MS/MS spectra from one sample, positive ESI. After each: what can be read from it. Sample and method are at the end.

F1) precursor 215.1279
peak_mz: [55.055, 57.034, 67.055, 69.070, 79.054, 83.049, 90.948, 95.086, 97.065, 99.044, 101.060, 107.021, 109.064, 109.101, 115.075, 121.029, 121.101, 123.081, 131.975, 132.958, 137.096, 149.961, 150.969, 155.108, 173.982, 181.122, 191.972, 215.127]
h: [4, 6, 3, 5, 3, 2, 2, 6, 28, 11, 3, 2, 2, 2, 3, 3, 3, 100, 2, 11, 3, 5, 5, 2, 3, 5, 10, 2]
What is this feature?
Likely formula C11H18O4 ([M+H]+, ion C11H19O4+). (p = 0.92). Eluted at 283 s.
Peaks:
- 215.127 C11H19O4+ (precursor)
- 123.081 C8H11O+ (C3H8O3 lost)
- 99.044 C5H7O2+
- 97.065 C6H9O+
- 95.086 C7H11+
- 69.070 C5H9+
- 57.034 C3H5O+

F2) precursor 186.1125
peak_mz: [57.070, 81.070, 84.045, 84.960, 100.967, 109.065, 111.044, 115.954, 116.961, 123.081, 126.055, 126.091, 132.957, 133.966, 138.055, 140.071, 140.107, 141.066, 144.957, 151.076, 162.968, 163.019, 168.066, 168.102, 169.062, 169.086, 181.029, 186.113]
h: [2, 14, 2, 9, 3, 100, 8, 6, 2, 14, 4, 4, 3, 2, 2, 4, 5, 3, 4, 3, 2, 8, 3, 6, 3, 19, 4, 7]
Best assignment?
Composition C9H16NO3+; not identified further. (p = 0.99). Eluted at 87 s.
Peaks:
- 186.113 C9H16NO3+ (precursor)
- 169.086 C9H13O3+ (NH3 lost)
- 168.102 C9H14NO2+ (H2O lost)
- 140.107 C8H14NO+ (CH2O2 lost)
- 123.081 C8H11O+ (CH5NO2 lost)
- 111.044 C6H7O2+ (C3H9NO lost)
- 109.065 C7H9O+ (C2H7NO2 lost)
- 81.070 C6H9+

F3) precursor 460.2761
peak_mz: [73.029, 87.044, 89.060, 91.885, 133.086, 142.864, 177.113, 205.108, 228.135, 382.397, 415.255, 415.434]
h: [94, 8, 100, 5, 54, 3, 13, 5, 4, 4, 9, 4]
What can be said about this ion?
Likely formula C19H38O11 ([M+NH4]+, ion C19H42NO11+). Class: Carboxylic acids and derivatives. (p = 0.96). Eluted at 251 s.
Candidates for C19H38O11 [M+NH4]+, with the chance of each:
- 0.21 O=COCCOCCOCCOCCOCCOCCOCCOCCOCCO (in silico)
- 0.79 not listed
Peaks:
- 415.255 C18H39O10+ (CH3NO lost)
- 205.108 C9H17O5+
- 177.113 C8H17O4+
- 133.086 C6H13O3+
- 89.060 C4H9O2+
- 87.044 C4H7O2+
- 73.029 C3H5O2+

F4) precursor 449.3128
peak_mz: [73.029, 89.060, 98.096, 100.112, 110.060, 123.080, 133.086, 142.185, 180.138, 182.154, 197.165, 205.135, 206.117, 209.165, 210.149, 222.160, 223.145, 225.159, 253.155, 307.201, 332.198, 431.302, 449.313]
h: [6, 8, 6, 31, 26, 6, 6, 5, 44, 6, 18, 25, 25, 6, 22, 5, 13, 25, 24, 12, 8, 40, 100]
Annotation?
Composition C24H41N4O4+; not identified further. (p = 0.99). Eluted at 302 s.
Peaks:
- 449.313 C24H41N4O4+ (precursor)
- 431.302 C24H39N4O3+ (H2O lost)
- 332.198 C18H26N3O3+
- 307.201 C17H27N2O3+
- 253.155 C13H21N2O3+
- 225.159 C12H21N2O2+
- 223.145 C12H19N2O2+
- 222.160 C12H20N3O+
- 210.149 C12H20NO2+
- 209.165 C12H21N2O+
- 206.117 C12H16NO2+
- 205.135 C12H17N2O+
- 197.165 C11H21N2O+
- 182.154 C11H20NO+
- 180.138 C11H18NO+
- 123.080 C8H11O+
- 110.060 C6H8NO+
- 100.112 C6H14N+
- 98.096 C6H12N+
- 73.029 C3H5O2+

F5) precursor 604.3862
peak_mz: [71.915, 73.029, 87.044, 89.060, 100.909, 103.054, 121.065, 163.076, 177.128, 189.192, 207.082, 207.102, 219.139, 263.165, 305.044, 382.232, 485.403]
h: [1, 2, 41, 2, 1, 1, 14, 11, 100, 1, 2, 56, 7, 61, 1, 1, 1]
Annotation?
[M+NH4]+ of C34H50O8: Cc1cc(CCC(=O)OCCOCCOCCOC(=O)CCc2cc(C)c(O)c(C(C)(C)C)c2)cc(C(C)(C)C)c1O, or an isomer much like it. Class: Benzene and substituted derivatives. (p = 0.94). Eluted at 280 s.
Candidates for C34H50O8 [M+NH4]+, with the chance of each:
- 0.42 Cc1cc(CCC(=O)OCCOCCOCCOC(=O)CCc2cc(C)c(O)c(C(C)(C)C)c2)cc(C(C)(C)C)c1O
- 0.58 not listed
Peaks:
- 263.165 C16H23O3+
- 219.139 C14H19O2+
- 207.102 C12H15O3+
- 177.128 C12H17O+
- 163.076 C10H11O2+
- 121.065 C8H9O+
- 87.044 C4H7O2+

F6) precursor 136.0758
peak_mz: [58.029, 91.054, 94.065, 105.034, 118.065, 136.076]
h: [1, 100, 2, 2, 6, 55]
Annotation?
Composition C8H10NO+; not identified further. Class: Benzene and substituted derivatives. (p = 1.00). Eluted at 56 s.
Peaks:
- 136.076 C8H10NO+ (precursor)
- 118.065 C8H8N+ (H2O lost)
- 91.054 C7H7+ (CH3NO lost)

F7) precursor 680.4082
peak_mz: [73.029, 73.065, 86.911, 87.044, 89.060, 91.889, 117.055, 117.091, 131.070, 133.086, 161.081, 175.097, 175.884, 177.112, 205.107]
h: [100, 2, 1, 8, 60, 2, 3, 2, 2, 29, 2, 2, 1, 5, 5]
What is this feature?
Likely formula C29H58O16 ([M+NH4]+, ion C29H62NO16+). Class: Carboxylic acids and derivatives. (p = 0.91). Eluted at 301 s.
Candidates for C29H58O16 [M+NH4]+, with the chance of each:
- 0.18 O=COCCOCCOCCOCCOCCOCCOCCOCCOCCOCCOCCOCCOCCOCCO (in silico)
- 0.07 O=C(O)CCOCCOCCOCCOCCOCCOCCOCCOCCOCCOCCOCCOCCOCCO
- 0.04 COC(=O)COCCOCCOCCOCCOCCOCCOCCOCCOCCOCCOCCOCCOCCO
- 0.71 not listed
Peaks:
- 205.107 C9H17O5+
- 177.112 C8H17O4+
- 133.086 C6H13O3+
- 89.060 C4H9O2+
- 87.044 C4H7O2+
- 73.029 C3H5O2+

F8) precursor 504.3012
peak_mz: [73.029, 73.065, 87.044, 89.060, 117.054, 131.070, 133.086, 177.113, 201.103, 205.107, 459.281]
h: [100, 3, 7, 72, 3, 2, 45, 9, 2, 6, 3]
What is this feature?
Level 3: related to the [M+NH4]+ ion of undecaethylene glycol, OCCOCCOCCOCCOCCOCCOCCOCCOCCOCCOCCO, with -CH4 (-16.0313 Da). That gives C21H42O12 ([M+NH4]+). Treat the relationship as a lead only. Eluted at 261 s.
Peaks:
- 205.107 C9H17O5+
- 177.113 C8H17O4+
- 133.086 C6H13O3+
- 131.070 C6H11O3+
- 117.054 C5H9O3+
- 89.060 C4H9O2+
- 87.044 C4H7O2+
- 73.065 C4H9O+
- 73.029 C3H5O2+

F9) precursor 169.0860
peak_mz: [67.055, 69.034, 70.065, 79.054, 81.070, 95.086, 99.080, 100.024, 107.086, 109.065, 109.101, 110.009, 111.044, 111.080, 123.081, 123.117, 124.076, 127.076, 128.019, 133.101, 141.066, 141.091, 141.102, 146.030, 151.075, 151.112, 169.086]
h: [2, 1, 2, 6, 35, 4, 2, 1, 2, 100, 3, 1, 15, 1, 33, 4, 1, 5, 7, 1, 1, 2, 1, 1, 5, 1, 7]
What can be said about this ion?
Likely formula C9H12O3 ([M+H]+, ion C9H13O3+). (p = 0.95). Eluted at 46 s.
Candidates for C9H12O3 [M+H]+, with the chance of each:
- 0.22 3-methyl-2-(3-oxobutyl)-2H-furan-5-one, CC(=O)CCC1OC(=O)C=C1C
- 0.10 3,5-dimethyl-5-(2-oxopropyl)furan-2-one, CC(=O)CC1(C)C=C(C)C(=O)O1
- 0.05 CC(=O)CCC1=C(C)COC1=O (in silico)
- 0.63 not listed
Peaks:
- 169.086 C9H13O3+ (precursor)
- 151.075 C9H11O2+ (H2O lost)
- 127.076 C7H11O2+ (C2H2O lost)
- 123.081 C8H11O+ (CH2O2 lost)
- 111.044 C6H7O2+ (C3H6O lost)
- 109.065 C7H9O+ (C2H4O2 lost)
- 81.070 C6H9+ (C3H4O3 lost)
- 79.054 C6H7+ (C3H6O3 lost)

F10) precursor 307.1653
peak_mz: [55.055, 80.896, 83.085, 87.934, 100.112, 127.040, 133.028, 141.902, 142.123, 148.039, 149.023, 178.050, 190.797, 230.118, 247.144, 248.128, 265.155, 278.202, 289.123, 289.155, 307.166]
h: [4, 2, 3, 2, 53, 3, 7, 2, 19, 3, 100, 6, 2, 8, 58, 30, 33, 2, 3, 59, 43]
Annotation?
Likely formula C16H22N2O4 ([M+H]+, ion C16H23N2O4+). Class: Benzene and substituted derivatives. (p = 0.94). Eluted at 266 s.
Peaks:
- 307.166 C16H23N2O4+ (precursor)
- 289.155 C16H21N2O3+ (H2O lost)
- 265.155 C14H21N2O3+ (C2H2O lost)
- 248.128 C14H18NO3+ (C2H5NO lost)
- 247.144 C14H19N2O2+ (C2H4O2 lost)
- 230.118 C14H16NO2+ (C2H7NO2 lost)
- 178.050 C9H8NO3+
- 149.023 C8H5O3+
- 142.123 C8H16NO+
- 133.028 C8H5O2+
- 100.112 C6H14N+
- 55.055 C4H7+

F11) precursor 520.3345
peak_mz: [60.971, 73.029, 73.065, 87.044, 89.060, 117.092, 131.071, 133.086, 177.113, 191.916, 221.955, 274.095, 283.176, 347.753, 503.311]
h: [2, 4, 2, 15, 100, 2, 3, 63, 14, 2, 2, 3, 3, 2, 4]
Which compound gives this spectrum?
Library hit: undecaethylene glycol; C22H46O12; [M+NH4]+; OCCOCCOCCOCCOCCOCCOCCOCCOCCOCCOCCO. (Organic oxygen compounds / Organooxygen compounds). Eluted at 243 s.
Peaks:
- 503.311 C22H47O12+ (NH3 lost)
- 177.113 C8H17O4+ (piece *CCOCCOCCOCCO)
- 133.086 C6H13O3+ (piece *CCOCCOCCO)
- 131.071 C6H11O3+
- 89.060 C4H9O2+ (piece *CCOCCO)
- 87.044 C4H7O2+
- 73.065 C4H9O+

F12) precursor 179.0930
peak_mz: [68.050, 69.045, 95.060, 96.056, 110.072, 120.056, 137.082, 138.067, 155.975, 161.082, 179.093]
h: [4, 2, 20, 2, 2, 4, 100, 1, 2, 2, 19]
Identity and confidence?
Likely formula C8H10N4O ([M+H]+, ion C8H11N4O+). (p = 0.91). Eluted at 26 s.
Peaks:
- 179.093 C8H11N4O+ (precursor)
- 137.082 C6H9N4+ (C2H2O lost)
- 120.056 C6H6N3+ (C2H5NO lost)
- 95.060 C5H7N2+ (C3H4N2O lost)

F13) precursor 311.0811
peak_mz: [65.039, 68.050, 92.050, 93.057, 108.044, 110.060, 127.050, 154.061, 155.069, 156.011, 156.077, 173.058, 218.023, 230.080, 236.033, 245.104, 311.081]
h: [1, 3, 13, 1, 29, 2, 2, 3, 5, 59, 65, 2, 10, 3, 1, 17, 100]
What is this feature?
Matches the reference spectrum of Sulfadimethoxine. Formula C12H14N4O4S, ion [M+H]+, structure COc1cc(NS(=O)(=O)c2ccc(N)cc2)nc(OC)n1. Alternative with the same formula: Sulfadoxine (COc1ncnc(NS(=O)(=O)c2ccc(N)cc2)c1OC). Compound class: Benzene and substituted derivatives. Eluted at 310 s.
Peaks:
- 311.081 C12H15N4O4S+ (precursor)
- 245.104 C12H13N4O2+ (H2O2S lost)
- 218.023 C6H8N3O4S+ (C6H7N lost)
- 156.077 C6H10N3O2+
- 156.011 C6H6NO2S+
- 154.061 C6H8N3O2+
- 127.050 C5H7N2O2+
- 110.060 C6H8NO+
- 108.044 C6H6NO+
- 92.050 C6H6N+
- 65.039 C5H5+

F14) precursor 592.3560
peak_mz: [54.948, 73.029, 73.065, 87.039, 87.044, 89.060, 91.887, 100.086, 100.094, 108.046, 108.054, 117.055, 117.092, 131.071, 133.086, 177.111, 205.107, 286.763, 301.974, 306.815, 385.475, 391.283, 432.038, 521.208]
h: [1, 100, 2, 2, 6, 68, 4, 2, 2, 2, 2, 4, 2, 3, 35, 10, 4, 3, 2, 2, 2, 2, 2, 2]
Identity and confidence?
Likely formula C25H50O14 ([M+NH4]+, ion C25H54NO14+). Class: Carboxylic acids and derivatives. (p = 0.97). Eluted at 283 s.
Candidates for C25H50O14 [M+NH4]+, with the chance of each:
- 0.19 O=COCCOCCOCCOCCOCCOCCOCCOCCOCCOCCOCCOCCO (in silico)
- 0.05 COC(=O)COCCOCCOCCOCCOCCOCCOCCOCCOCCOCCOCCO
- 0.04 O=C(O)CCOCCOCCOCCOCCOCCOCCOCCOCCOCCOCCOCCO
- 0.72 not listed
Peaks:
- 177.111 C8H17O4+
- 133.086 C6H13O3+
- 89.060 C4H9O2+
- 87.044 C4H7O2+
- 73.029 C3H5O2+

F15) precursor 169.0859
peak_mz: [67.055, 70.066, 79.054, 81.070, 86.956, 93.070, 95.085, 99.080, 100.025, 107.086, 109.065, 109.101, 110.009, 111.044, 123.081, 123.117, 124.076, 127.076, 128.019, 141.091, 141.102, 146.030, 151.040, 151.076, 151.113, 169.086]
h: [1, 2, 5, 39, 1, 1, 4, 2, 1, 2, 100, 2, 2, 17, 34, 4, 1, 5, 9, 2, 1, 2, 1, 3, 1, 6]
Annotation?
Likely formula C9H12O3 ([M+H]+, ion C9H13O3+). (p = 0.94). Eluted at 148 s.
Candidates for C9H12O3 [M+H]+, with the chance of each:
- 0.22 3-methyl-2-(3-oxobutyl)-2H-furan-5-one, CC(=O)CCC1OC(=O)C=C1C
- 0.10 3,5-dimethyl-5-(2-oxopropyl)furan-2-one, CC(=O)CC1(C)C=C(C)C(=O)O1
- 0.05 CC(=O)CCC1=C(C)COC1=O (in silico)
- 0.63 not listed
Peaks:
- 169.086 C9H13O3+ (precursor)
- 127.076 C7H11O2+ (C2H2O lost)
- 123.081 C8H11O+ (CH2O2 lost)
- 111.044 C6H7O2+ (C3H6O lost)
- 109.065 C7H9O+ (C2H4O2 lost)
- 81.070 C6H9+ (C3H4O3 lost)
- 79.054 C6H7+ (C3H6O3 lost)

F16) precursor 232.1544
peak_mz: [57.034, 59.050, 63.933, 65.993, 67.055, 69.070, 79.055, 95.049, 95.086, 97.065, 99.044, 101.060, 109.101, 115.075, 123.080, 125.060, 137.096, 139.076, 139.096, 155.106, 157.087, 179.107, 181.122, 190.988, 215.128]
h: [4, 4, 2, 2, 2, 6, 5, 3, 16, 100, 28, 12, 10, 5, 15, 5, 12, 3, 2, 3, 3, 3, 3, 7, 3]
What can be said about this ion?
Likely formula C11H18O4 ([M+NH4]+, ion C11H22NO4+). (p = 0.95). Eluted at 241 s.
Peaks:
- 137.096 C9H13O+ (C2H9NO3 lost)
- 125.060 C7H9O2+
- 123.080 C8H11O+
- 115.075 C6H11O2+
- 109.101 C8H13+
- 101.060 C5H9O2+
- 99.044 C5H7O2+
- 97.065 C6H9O+
- 95.086 C7H11+
- 79.055 C6H7+
- 69.070 C5H9+
- 59.050 C3H7O+
- 57.034 C3H5O+

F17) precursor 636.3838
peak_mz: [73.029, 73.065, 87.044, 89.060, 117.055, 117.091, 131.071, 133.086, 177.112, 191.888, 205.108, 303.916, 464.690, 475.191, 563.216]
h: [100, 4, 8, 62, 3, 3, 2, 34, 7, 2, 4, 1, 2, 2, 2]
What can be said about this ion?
Likely formula C27H54O15 ([M+NH4]+, ion C27H58NO15+). Class: Carboxylic acids and derivatives. (p = 0.98). Eluted at 292 s.
Candidates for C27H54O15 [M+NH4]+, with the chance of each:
- 0.16 O=C(O)CCOCCOCCOCCOCCOCCOCCOCCOCCOCCOCCOCCOCCO
- 0.11 O=COCCOCCOCCOCCOCCOCCOCCOCCOCCOCCOCCOCCOCCO (in silico)
- 0.07 COC(=O)COCCOCCOCCOCCOCCOCCOCCOCCOCCOCCOCCOCCO
- 0.66 not listed
Peaks:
- 177.112 C8H17O4+
- 133.086 C6H13O3+
- 89.060 C4H9O2+
- 87.044 C4H7O2+
- 73.029 C3H5O2+

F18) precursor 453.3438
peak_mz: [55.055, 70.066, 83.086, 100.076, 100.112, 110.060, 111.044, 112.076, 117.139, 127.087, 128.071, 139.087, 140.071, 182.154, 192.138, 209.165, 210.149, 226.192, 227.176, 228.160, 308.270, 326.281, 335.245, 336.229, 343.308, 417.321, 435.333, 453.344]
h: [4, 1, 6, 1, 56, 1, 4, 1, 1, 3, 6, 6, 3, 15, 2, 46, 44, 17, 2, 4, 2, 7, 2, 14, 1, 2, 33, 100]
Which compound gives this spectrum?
Composition C24H45N4O4+; not identified further. Class: Lactams. (p = 1.00). Eluted at 259 s.
Peaks:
- 453.344 C24H45N4O4+ (precursor)
- 435.333 C24H43N4O3+ (H2O lost)
- 336.229 C18H30N3O3+
- 326.281 C18H36N3O2+
- 228.160 C12H22NO3+
- 227.176 C12H23N2O2+
- 226.192 C12H24N3O+
- 210.149 C12H20NO2+
- 209.165 C12H21N2O+
- 182.154 C11H20NO+
- 140.071 C7H10NO2+
- 139.087 C7H11N2O+
- 128.071 C6H10NO2+
- 127.087 C6H11N2O+
- 111.044 C6H7O2+
- 100.112 C6H14N+
- 83.086 C6H11+
- 55.055 C4H7+

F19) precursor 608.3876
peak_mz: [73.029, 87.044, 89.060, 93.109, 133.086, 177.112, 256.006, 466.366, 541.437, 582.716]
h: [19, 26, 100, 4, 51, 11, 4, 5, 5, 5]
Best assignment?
C26H54O14, seen as [M+NH4]+; assigned to HO-PEG13-OH, OCCOCCOCCOCCOCCOCCOCCOCCOCCOCCOCCOCCOCCO. Class: Organooxygen compounds. (p = 0.95). Eluted at 270 s.
Candidates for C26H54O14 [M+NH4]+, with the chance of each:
- 0.95 HO-PEG13-OH, OCCOCCOCCOCCOCCOCCOCCOCCOCCOCCOCCOCCOCCO
- 0.05 not listed
Peaks:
- 177.112 C8H17O4+ (piece *CCOCCOCCOCCO)
- 133.086 C6H13O3+ (piece *CCOCCOCCO)
- 89.060 C4H9O2+ (piece *CCOCCO)
- 87.044 C4H7O2+
- 73.029 C3H5O2+

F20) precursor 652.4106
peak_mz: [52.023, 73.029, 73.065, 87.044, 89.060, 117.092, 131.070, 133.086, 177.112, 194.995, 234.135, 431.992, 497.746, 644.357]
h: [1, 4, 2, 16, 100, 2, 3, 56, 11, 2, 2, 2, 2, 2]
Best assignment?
[M+NH4]+ of C28H58O15. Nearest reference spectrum HO-PEG14-OH, OCCOCCOCCOCCOCCOCCOCCOCCOCCOCCOCCOCCOCCOCCO; the fit is partial, so an isomer is as likely. Eluted at 276 s.
Peaks:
- 177.112 C8H17O4+
- 133.086 C6H13O3+
- 131.070 C6H11O3+
- 117.092 C6H13O2+
- 89.060 C4H9O2+
- 87.044 C4H7O2+
- 73.065 C4H9O+

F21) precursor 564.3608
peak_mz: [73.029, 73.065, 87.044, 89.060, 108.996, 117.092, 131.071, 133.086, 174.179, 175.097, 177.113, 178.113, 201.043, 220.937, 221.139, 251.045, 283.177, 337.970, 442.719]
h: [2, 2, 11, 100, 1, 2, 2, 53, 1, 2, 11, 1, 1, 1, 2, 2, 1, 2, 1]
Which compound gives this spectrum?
C24H50O13, [M+NH4]+: dodecaethylene glycol or an isomer (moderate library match). OCCOCCOCCOCCOCCOCCOCCOCCOCCOCCOCCOCCO. Belongs to Organic oxygen compounds / Organooxygen compounds. Eluted at 255 s.
Peaks:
- 221.139 C10H21O5+
- 177.113 C8H17O4+
- 175.097 C8H15O4+
- 133.086 C6H13O3+
- 131.071 C6H11O3+
- 117.092 C6H13O2+
- 89.060 C4H9O2+
- 87.044 C4H7O2+
- 73.065 C4H9O+

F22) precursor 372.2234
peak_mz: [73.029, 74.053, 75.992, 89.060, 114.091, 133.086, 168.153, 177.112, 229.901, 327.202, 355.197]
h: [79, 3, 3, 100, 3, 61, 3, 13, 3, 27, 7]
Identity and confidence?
Likely formula C15H30O9 ([M+NH4]+, ion C15H34NO9+). Class: Carboxylic acids and derivatives. (p = 0.99). Eluted at 181 s.
Candidates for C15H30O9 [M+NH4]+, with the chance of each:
- 0.22 O=COCCOCCOCCOCCOCCOCCOCCO (in silico)
- 0.05 O=C(O)CCOCCOCCOCCOCCOCCOCCO
- 0.73 not listed
Peaks:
- 355.197 C15H31O9+ (NH3 lost)
- 327.202 C14H31O8+ (CH3NO lost)
- 177.112 C8H17O4+
- 133.086 C6H13O3+
- 89.060 C4H9O2+
- 73.029 C3H5O2+

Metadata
MS platform: Q Exactive
Sample: run type: blank
Dataset: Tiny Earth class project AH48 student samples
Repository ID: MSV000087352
